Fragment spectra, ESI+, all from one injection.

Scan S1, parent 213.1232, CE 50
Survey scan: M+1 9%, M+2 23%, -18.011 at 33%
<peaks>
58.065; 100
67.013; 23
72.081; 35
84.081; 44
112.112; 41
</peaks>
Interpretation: The ion is C10H17N2O3+. Estimated probability 0.92. Eluted at 707 s.
Peak assignments: m/z 58.065 C3H8N+ (loss of C7H9NO3); m/z 72.081 C4H10N+ (loss of C6H7NO3); m/z 84.081 C5H10N+ (loss of C5H7NO3); m/z 112.112 C7H14N+ (loss of C3H3NO3)

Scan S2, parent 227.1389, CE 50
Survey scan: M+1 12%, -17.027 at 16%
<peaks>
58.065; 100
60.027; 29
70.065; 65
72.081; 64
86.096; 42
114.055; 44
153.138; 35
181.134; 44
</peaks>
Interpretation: C11H19N2O3+; most likely C11H18N2O3 as [M+H]+. No structure assigned. Estimated probability 0.93. Eluted at 709 s.
Peak assignments: m/z 58.065 C3H8N+ (loss of C8H11NO3); m/z 70.065 C4H8N+ (loss of C7H11NO3); m/z 72.081 C4H10N+ (loss of C7H9NO3); m/z 86.096 C5H12N+ (loss of C6H7NO3); m/z 114.055 C5H8NO2+ (loss of C6H11NO); m/z 153.138 C9H17N2+ (loss of C2H2O3); m/z 181.134 C10H17N2O+ (loss of CH2O2)
Possible structures for C11H18N2O3 [M+H]+ (probability): 12% cyclo(L-Leu-L-4-Hyp), CC(C)CC1NC(=O)C2CC(O)CN2C1=O; 10% CC(C)CC1NC(=O)C2C(O)CCN2C1=O; 7% CCC(C)C1NC(=O)C2C(O)CCN2C1=O; 4% CCC(C)C1NC(=O)C2CCC(O)N2C1=O; 4% Staphyloamide A, CCC(C)C1NC(=O)C2(O)CCCN2C1=O; 63% something else

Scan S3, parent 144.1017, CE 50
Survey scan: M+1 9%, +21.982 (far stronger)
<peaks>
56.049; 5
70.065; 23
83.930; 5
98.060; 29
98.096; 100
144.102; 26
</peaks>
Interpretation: The ion is C7H14NO2+. Estimated probability 1.00. Eluted at 708 s.
Peak assignments: m/z 56.049 C3H6N+ (loss of C4H8O2); m/z 70.065 C4H8N+ (loss of C3H6O2); m/z 98.060 C5H8NO+ (loss of C2H6O); m/z 98.096 C6H12N+ (loss of CH2O2); m/z 144.102 precursor

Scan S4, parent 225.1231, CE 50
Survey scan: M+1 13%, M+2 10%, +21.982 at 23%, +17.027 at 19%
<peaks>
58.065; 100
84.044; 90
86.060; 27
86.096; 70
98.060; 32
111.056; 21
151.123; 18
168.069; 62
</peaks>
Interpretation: Unknown. Eluted at 709 s.

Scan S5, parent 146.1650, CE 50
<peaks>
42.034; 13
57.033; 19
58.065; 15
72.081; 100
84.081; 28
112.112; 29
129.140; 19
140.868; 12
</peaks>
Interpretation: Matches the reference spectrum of spermidine. Formula C7H19N3, ion [M+H]+, structure NCCCCNCCCN. Eluted at 707 s.
Peak assignments: m/z 58.065 C3H8N+ (loss of C4H12N2); m/z 72.081 C4H10N+ from *CCCCN

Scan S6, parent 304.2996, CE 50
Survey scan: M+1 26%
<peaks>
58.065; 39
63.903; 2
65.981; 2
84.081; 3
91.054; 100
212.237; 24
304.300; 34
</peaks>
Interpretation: The ion is C21H38N+. Likely class: Benzene and substituted derivatives. Estimated probability 1.00. Eluted at 706 s.
Peak assignments: m/z 58.065 C3H8N+; m/z 91.054 C7H7+; m/z 212.237 C14H30N+ (loss of C7H8); m/z 304.300 precursor

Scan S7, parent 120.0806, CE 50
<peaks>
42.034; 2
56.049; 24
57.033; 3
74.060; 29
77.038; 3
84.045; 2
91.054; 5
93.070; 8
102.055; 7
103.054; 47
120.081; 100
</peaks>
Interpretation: The ion is C8H10N+. Possibly formed in the source. Estimated probability 1.00. Eluted at 708 s.
Peak assignments: m/z 42.034 C2H4N+ (loss of C6H6); m/z 56.049 C3H6N+ (loss of C5H4); m/z 77.038 C6H5+ (loss of C2H5N); m/z 91.054 C7H7+ (loss of CH3N); m/z 93.070 C7H9+ (loss of HCN); m/z 103.054 C8H7+ (loss of NH3); m/z 120.081 precursor

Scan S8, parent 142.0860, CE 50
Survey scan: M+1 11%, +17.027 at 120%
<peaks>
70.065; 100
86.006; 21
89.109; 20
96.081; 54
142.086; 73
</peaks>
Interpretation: The ion is C7H12NO2+. Estimated probability 1.00. Eluted at 709 s.
Peak assignments: m/z 70.065 C4H8N+ (loss of C3H4O2); m/z 96.081 C6H10N+ (loss of CH2O2); m/z 142.086 precursor

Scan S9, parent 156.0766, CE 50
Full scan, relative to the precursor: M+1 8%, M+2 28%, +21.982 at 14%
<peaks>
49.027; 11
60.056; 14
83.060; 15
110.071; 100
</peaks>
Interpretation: C6H10N3O2+; most likely C6H9N3O2 as [M+H]+. No structure assigned. Estimated probability 1.00. Eluted at 707 s.
Peak assignments: m/z 83.060 C4H7N2+ (loss of C2H3NO2); m/z 110.071 C5H8N3+ (loss of CH2O2)
Possible structures for C6H9N3O2 [M+H]+ (probability): 45% histidine, NC(Cc1c[nH]cn1)C(=O)O; 55% something else

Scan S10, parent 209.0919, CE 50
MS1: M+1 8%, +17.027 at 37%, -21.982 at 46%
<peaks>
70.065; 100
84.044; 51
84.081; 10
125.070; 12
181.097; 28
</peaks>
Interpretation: The ion is C10H13N2O3+. Likely class: Carboxylic acids and derivatives. Estimated probability 1.00. Eluted at 708 s.
Peak assignments: m/z 70.065 C4H8N+ (loss of C6H5NO3); m/z 84.044 C4H6NO+ (loss of C6H7NO2); m/z 84.081 C5H10N+ (loss of C5H3NO3); m/z 125.070 C6H9N2O+ (loss of C4H4O2); m/z 181.097 C9H13N2O2+ (loss of CO)
Possible structures (probability): 21% 1,7-diazatricyclo[7.3.0.03,7]dodecane-2,6,8-trione, O=C1C2CCC(=O)N2C(=O)C2CCCN12 as [M+H]+; 10% Cyclo(Pro-Glu), O=C(O)CCC1NC(=O)C2CCCN2C1=O as [M+H-H2O]+; 6% PyroGlu-Pro, O=C1CCC(C(=O)N2CCCC2C(=O)O)N1 as [M+H-H2O]+; 63% something else

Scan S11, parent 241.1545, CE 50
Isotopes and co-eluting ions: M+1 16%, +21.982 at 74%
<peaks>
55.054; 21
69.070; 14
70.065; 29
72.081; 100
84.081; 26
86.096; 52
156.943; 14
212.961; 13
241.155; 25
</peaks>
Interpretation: The ion is C12H21N2O3+. Likely class: Carboxylic acids and derivatives. Estimated probability 1.00. Eluted at 708 s.
Peak assignments: m/z 55.054 C4H7+ (loss of C8H14N2O3); m/z 69.070 C5H9+ (loss of C7H12N2O3); m/z 70.065 C4H8N+ (loss of C8H13NO3); m/z 72.081 C4H10N+ (loss of C8H11NO3); m/z 84.081 C5H10N+ (loss of C7H11NO3); m/z 86.096 C5H12N+ (loss of C7H9NO3); m/z 241.155 precursor

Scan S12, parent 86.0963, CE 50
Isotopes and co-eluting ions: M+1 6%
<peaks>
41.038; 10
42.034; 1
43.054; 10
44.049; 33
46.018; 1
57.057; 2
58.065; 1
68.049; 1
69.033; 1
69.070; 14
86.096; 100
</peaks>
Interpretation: The ion is C5H12N+. Possibly formed in the source. Estimated probability 1.00. Eluted at 709 s.
Peak assignments: m/z 41.038 C3H5+ (loss of C2H7N); m/z 42.034 C2H4N+ (loss of C3H8); m/z 43.054 C3H7+ (loss of C2H5N); m/z 44.049 C2H6N+ (loss of C3H6); m/z 58.065 C3H8N+ (loss of C2H4); m/z 69.070 C5H9+ (loss of NH3); m/z 86.096 precursor

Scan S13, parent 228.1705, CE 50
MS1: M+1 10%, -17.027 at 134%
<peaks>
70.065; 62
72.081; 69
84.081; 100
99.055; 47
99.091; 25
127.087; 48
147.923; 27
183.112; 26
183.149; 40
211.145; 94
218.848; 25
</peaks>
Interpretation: The ion is C11H22N3O2+. Estimated probability 0.97. Eluted at 708 s.
Peak assignments: m/z 70.065 C4H8N+ (loss of C7H14N2O2); m/z 72.081 C4H10N+ (loss of C7H12N2O2); m/z 84.081 C5H10N+ (loss of C6H12N2O2); m/z 99.055 C4H7N2O+ (loss of C7H15NO); m/z 99.091 C5H11N2+ (loss of C6H11NO2); m/z 127.087 C6H11N2O+ (loss of C5H11NO); m/z 183.112 C9H15N2O2+ (loss of C2H7N); m/z 183.149 C10H19N2O+ (loss of CH3NO); m/z 211.145 C11H19N2O2+ (loss of NH3)

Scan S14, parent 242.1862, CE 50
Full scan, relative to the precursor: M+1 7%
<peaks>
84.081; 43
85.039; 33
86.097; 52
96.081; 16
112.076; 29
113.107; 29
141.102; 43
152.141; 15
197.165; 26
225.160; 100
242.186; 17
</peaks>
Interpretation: C12H24N3O2+; most likely C12H23N3O2 as [M+H]+. No structure assigned. Estimated probability 0.74. Eluted at 707 s.
Peak assignments: m/z 84.081 C5H10N+ (loss of C7H14N2O2); m/z 85.039 C3H5N2O+ (loss of C9H19NO); m/z 86.097 C5H12N+ (loss of C7H12N2O2); m/z 96.081 C6H10N+ (loss of C6H14N2O2); m/z 112.076 C6H10NO+ (loss of C6H14N2O); m/z 113.107 C6H13N2+ (loss of C6H11NO2); m/z 141.102 C7H13N2O+ (loss of C5H11NO); m/z 197.165 C11H21N2O+ (loss of CH3NO); m/z 225.160 C12H21N2O2+ (loss of NH3); m/z 242.186 precursor
Possible structures for C12H23N3O2 [M+H]+ (probability): 34% 3-(4-aminobutyl)-6-(2-methylpropyl)piperazine-2,5-dione, CC(C)CC1NC(=O)C(CCCCN)NC1=O; 12% 3-(4-aminobutyl)-6-[(2S)-butan-2-yl]piperazine-2,5-dione, CCC(C)C1NC(=O)C(CCCCN)NC1=O (in silico); 54% something else

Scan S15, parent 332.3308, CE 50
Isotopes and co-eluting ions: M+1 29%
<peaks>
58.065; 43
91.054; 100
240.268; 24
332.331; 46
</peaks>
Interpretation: The ion is C23H42N+. Estimated probability 1.00. Eluted at 709 s.
Peak assignments: m/z 58.065 C3H8N+; m/z 91.054 C7H7+; m/z 240.268 C16H34N+ (loss of C7H8); m/z 332.331 precursor

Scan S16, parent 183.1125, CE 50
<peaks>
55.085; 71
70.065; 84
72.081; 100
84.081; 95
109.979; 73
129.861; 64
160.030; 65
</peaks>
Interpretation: The ion is C9H15N2O2+. Estimated probability 0.92. Eluted at 708 s.
Peak assignments: m/z 70.065 C4H8N+ (loss of C5H7NO2); m/z 72.081 C4H10N+ (loss of C5H5NO2); m/z 84.081 C5H10N+ (loss of C4H5NO2)

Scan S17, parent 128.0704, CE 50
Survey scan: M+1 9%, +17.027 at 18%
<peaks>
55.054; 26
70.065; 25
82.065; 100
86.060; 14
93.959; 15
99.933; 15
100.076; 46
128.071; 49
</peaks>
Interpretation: The ion is C6H10NO2+. Estimated probability 1.00. Eluted at 710 s.
Peak assignments: m/z 55.054 C4H7+ (loss of C2H3NO2); m/z 70.065 C4H8N+ (loss of C2H2O2); m/z 82.065 C5H8N+ (loss of CH2O2); m/z 86.060 C4H8NO+ (loss of C2H2O); m/z 100.076 C5H10NO+ (loss of CO); m/z 128.071 precursor

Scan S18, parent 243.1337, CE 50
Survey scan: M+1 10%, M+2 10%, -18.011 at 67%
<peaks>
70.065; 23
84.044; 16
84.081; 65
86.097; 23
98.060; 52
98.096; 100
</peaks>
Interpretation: The ion is C11H19N2O4+. Estimated probability 0.99. Eluted at 707 s.
Peak assignments: m/z 70.065 C4H8N+ (loss of C7H11NO4); m/z 84.044 C4H6NO+ (loss of C7H13NO3); m/z 84.081 C5H10N+ (loss of C6H9NO4); m/z 86.097 C5H12N+ (loss of C6H7NO4); m/z 98.060 C5H8NO+ (loss of C6H11NO3); m/z 98.096 C6H12N+ (loss of C5H7NO4)

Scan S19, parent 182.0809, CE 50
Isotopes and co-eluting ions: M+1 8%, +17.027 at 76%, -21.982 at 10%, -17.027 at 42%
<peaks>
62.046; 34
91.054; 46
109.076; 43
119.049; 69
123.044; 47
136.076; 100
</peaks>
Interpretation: Tyrosine, NC(Cc1ccc(O)cc1)C(=O)O; C9H11NO3, [M+H]+. No standard was run. Estimated probability 0.91. Eluted at 709 s.
Peak assignments: m/z 91.054 C7H7+ benzyl/tropylium; m/z 119.049 C8H7O+ (loss of CH5NO2); m/z 123.044 C7H7O2+ (loss of C2H5NO); m/z 136.076 C8H10NO+ tyrosine immonium
Possible structures for C9H11NO3 [M+H]+ (probability): 91% Tyrosine, NC(Cc1ccc(O)cc1)C(=O)O; 9% something else

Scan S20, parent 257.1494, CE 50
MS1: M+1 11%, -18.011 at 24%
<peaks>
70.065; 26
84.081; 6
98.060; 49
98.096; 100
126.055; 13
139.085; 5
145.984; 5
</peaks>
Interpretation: C12H21N2O4+; most likely C12H20N2O4 as [M+H]+. No structure assigned. Estimated probability 0.76. Eluted at 707 s.
Peak assignments: m/z 70.065 C4H8N+ (loss of C8H13NO4); m/z 84.081 C5H10N+ (loss of C7H11NO4); m/z 98.060 C5H8NO+ (loss of C7H13NO3); m/z 98.096 C6H12N+ (loss of C6H9NO4); m/z 126.055 C6H8NO2+ (loss of C6H13NO2)
Possible structures for C12H20N2O4 [M+H]+ (probability): 10% CCC(C)C(NC(=O)CN1CCCC1=O)C(=O)O; 6% CC(C)CC(NC(=O)C1CCCN1C=O)C(=O)O (in silico); 5% CCC(C)C(NC(=O)C1CCCN1C=O)C(=O)O (in silico); 3% CC(C)CC(NC(=O)CN1CCCC1=O)C(=O)O; 76% something else

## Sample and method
Acquired on: Thermo Orbitrap Exploris 240
Run type: blank
Sample metadata: material: Bacterial cells
Data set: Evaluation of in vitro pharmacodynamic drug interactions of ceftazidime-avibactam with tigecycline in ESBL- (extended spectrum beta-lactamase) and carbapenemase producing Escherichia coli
